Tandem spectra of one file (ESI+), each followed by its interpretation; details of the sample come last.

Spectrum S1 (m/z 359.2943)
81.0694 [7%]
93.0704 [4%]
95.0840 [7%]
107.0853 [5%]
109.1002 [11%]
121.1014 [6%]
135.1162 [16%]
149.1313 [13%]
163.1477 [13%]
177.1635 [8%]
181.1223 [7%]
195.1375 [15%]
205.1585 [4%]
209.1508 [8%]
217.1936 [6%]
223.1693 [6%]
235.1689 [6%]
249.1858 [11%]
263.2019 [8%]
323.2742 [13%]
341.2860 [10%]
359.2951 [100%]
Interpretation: Ion formula C24H39O2+; adduct and structure open. Likely class: Steroids and steroid derivatives. It comes off at 5.2 min.
Peaks:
  81.0694: C6H9+
  93.0704: C7H9+
  107.0853: C8H11+
  109.1002: C8H13+
  121.1014: C9H13+
  135.1162: C10H15+
  149.1313: C11H17+
  163.1477: C12H19+
  177.1635: C13H21+
  181.1223: C11H17O2+
  195.1375: C12H19O2+
  205.1585: C14H21O+
  217.1936: C16H25+
  223.1693: C14H23O2+
  235.1689: C15H23O2+
  323.2742: C24H35+ loss of 2 H2O
  359.2951: precursor

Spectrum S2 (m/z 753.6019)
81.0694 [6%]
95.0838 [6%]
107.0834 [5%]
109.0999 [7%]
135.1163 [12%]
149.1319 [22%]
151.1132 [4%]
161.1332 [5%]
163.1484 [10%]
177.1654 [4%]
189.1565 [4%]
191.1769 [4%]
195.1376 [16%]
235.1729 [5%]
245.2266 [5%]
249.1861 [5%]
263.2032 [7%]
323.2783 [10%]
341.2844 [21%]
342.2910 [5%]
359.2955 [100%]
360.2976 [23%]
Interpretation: Ion formula C48H81O6+; adduct and structure open. It comes off at 5.2 min.
Peaks:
  81.0694: C6H9+
  109.0999: C8H13+
  135.1163: C10H15+
  149.1319: C11H17+
  163.1484: C12H19+
  195.1376: C12H19O2+
  245.2266: C18H29+
  341.2844: C24H37O+
  359.2955: C24H39O2+

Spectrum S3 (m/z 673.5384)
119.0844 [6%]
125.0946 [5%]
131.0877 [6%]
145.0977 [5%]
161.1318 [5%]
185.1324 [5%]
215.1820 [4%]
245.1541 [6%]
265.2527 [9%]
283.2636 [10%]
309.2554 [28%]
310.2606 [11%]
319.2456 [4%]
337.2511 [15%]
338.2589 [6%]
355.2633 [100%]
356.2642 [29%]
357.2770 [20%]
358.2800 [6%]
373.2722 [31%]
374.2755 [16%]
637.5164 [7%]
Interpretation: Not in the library, but it fragments like *OC1CCC2(C)C(C1)CC(O)C1C2CC(O)C2(C)C(C(C)CCC(=O)O)CCC12 with * = one 20:1 acyl chain offset by -28.0313 = -C2H4. 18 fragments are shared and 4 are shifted. Formula C42H72O6, [M+H]+. The link is tentative. It comes off at 8.3 min.
Peaks:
  119.0844: C9H11+
  161.1318: C12H17+
  185.1324: C14H17+
  245.1541: C16H21O2+
  265.2527: C18H33O+
  319.2456: C17H35O5+
  337.2511: C24H33O+
  355.2633: C24H35O2+
  373.2722: C24H37O3+
  637.5164: C42H69O4+ loss of 2 H2O

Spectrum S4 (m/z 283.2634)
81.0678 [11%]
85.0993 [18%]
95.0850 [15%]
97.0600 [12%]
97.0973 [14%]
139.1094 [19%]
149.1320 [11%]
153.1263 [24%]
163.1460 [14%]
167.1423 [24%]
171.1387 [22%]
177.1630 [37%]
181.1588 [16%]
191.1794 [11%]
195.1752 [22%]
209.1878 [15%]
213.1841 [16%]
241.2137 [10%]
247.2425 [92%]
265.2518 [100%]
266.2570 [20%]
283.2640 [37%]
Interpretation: Ion formula C18H35O2+; adduct and structure open. It comes off at 7.0 min.
Peaks:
  95.0850: C7H11+
  149.1320: C11H17+
  153.1263: C10H17O+
  167.1423: C11H19O+
  181.1588: C12H21O+
  213.1841: C13H25O2+ loss of C5H10
  247.2425: C18H31+ loss of 2 H2O
  265.2518: C18H33O+ loss of H2O
  283.2640: precursor

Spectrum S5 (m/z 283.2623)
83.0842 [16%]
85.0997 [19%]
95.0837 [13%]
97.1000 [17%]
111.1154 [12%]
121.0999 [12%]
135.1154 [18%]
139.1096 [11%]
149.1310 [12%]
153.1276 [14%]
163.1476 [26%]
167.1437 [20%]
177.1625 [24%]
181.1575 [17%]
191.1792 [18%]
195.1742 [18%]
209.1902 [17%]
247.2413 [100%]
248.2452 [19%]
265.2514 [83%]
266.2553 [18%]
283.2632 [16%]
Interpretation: Ion formula C18H35O2+; adduct and structure open. It comes off at 5.5 min.
Peaks:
  83.0842: C6H11+
  97.1000: C7H13+
  111.1154: C8H15+
  121.0999: C9H13+
  135.1154: C10H15+
  149.1310: C11H17+
  153.1276: C10H17O+
  181.1575: C12H21O+
  195.1742: C13H23O+ loss of C5H12O
  209.1902: C14H25O+ loss of C4H10O
  247.2413: C18H31+ loss of 2 H2O
  265.2514: C18H33O+ loss of H2O
  283.2632: precursor

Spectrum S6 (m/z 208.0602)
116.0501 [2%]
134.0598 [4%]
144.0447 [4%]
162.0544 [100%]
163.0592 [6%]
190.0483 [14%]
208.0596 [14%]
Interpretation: Ion C10H10NO4+, likely [M+H]+ of C10H9NO4; structure open. It comes off at 1.5 min.
Possible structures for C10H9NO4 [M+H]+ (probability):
  2-(6-hydroxy-2-oxo-1,3-dihydroindol-3-yl)acetic acid, O=C(O)CC1C(=O)Nc2cc(O)ccc21, p=0.08
  2-(7-hydroxy-2-oxo-1,3-dihydroindol-3-yl)acetic acid, O=C(O)CC1C(=O)Nc2c(O)cccc21, p=0.07
  2-(5-hydroxy-2-oxo-1,3-dihydroindol-3-yl)acetic acid, O=C(O)CC1C(=O)Nc2ccc(O)cc21 (in silico), p=0.05
  none of these, p=0.80
Peaks:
  134.0598: C8H8NO+ loss of C2H2O3
  144.0447: C9H6NO+ loss of CH2O2 + H2O
  162.0544: C9H8NO2+ loss of CH2O2
  190.0483: C10H8NO3+ loss of H2O
  208.0596: precursor

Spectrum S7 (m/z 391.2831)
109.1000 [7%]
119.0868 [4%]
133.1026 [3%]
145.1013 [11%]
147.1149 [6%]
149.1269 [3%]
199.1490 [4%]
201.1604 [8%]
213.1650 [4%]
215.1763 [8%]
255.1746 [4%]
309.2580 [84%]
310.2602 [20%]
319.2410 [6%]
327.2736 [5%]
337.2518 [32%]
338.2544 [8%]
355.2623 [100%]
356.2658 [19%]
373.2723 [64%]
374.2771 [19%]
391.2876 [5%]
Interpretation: [M+H]+, C24H38O4, CC(CCC(=O)O)C1CCC2C3CCC4CC(O)CCC4(C)C3CC(=O)C12C, 12-Ketolithocholic acid [level 2]. It comes off at 3.9 min.
Peaks:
  145.1013: C11H13+
  309.2580: C23H33+ loss of CH6O4
  319.2410: C24H31+ loss of H8O4
  337.2518: C24H33O+ loss of 3 H2O
  355.2623: C24H35O2+ loss of 2 H2O
  373.2723: C24H37O3+ loss of H2O

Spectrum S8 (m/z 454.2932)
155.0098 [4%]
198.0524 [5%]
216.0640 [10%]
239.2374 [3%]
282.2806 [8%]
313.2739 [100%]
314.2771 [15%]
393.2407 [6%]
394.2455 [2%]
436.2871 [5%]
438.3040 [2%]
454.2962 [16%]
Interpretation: LPE 16:0, C21H44NO7P, [M+H]+; lysophosphatidylethanolamine by its class-specific fragments. It comes off at 4.7 min.
Peaks:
  155.0098: C3H8O5P+
  198.0524: C5H13NO5P+
  313.2739: C19H37O3+
  393.2407: C19H38O6P+ loss of C2H7NO
  454.2962: precursor

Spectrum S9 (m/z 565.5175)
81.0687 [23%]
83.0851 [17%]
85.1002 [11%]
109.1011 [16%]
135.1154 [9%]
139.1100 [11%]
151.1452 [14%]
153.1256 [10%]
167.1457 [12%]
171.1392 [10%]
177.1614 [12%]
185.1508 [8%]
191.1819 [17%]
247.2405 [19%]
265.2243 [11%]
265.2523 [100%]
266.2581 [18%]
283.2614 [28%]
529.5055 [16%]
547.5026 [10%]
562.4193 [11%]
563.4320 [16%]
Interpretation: Ion formula C36H69O4+; adduct and structure open. Likely class: Fatty Acyls. It comes off at 7.1 min.
Peaks:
  81.0687: C6H9+
  83.0851: C6H11+
  85.1002: C6H13+
  109.1011: C8H13+
  135.1154: C10H15+
  247.2405: C18H31+
  265.2523: C18H33O+
  283.2614: C18H35O2+

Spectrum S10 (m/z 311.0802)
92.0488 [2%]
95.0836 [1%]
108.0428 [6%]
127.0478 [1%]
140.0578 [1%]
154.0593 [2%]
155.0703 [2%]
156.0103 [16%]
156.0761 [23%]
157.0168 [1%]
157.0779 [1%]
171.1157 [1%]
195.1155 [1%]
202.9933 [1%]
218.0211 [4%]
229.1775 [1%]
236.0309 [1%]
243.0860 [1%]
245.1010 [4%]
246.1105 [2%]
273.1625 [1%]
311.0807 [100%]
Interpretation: C12H14N4O4S, [M+H]+: Sulfadimethoxine or an isomer (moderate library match). COc1cc(NS(=O)(=O)c2ccc(N)cc2)nc(OC)n1 The isomer Sulfadoxine (COc1ncnc(NS(=O)(=O)c2ccc(N)cc2)c1OC) fits about as well. It comes off at 2.9 min.
Peaks:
  92.0488: C6H6N+
  108.0428: C4H4N4+•
  155.0703: C8H11O3+
  156.0103: C6H6NO2S+
  156.0761: C6H10N3O2+
  218.0211: C6H8N3O4S+ loss of C6H7N
  245.1010: C12H13N4O2+ loss of H2O2S
  311.0807: precursor

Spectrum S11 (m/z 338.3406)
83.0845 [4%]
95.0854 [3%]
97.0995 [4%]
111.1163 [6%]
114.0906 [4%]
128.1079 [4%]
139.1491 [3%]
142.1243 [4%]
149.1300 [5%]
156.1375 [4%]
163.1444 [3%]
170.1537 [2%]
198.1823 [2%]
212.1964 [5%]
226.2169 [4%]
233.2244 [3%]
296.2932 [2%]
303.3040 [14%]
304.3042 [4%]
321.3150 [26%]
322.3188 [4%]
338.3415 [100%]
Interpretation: Ion C22H44NO+, likely [M+H]+ of C22H43NO; structure open. It comes off at 7.9 min.
Peaks:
  83.0845: C6H11+
  95.0854: C7H11+
  111.1163: C8H15+
  114.0906: C6H12NO+
  156.1375: C9H18NO+
  170.1537: C10H20NO+
  226.2169: C14H28NO+
  296.2932: C19H38NO+ loss of C3H6
  303.3040: C22H39+ loss of H2O + NH3
  321.3150: C22H41O+ loss of NH3
  338.3415: precursor

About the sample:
Source: Homo sapiens
Mass spectrometer: maXis
This injection: extract: methanol-water (1:1); method: reverse phase C18, ESI positive, maXis II; material: feces; clinical group: healthy
Data set: twin study
Tags: fecal, NAFLD, twins
Repository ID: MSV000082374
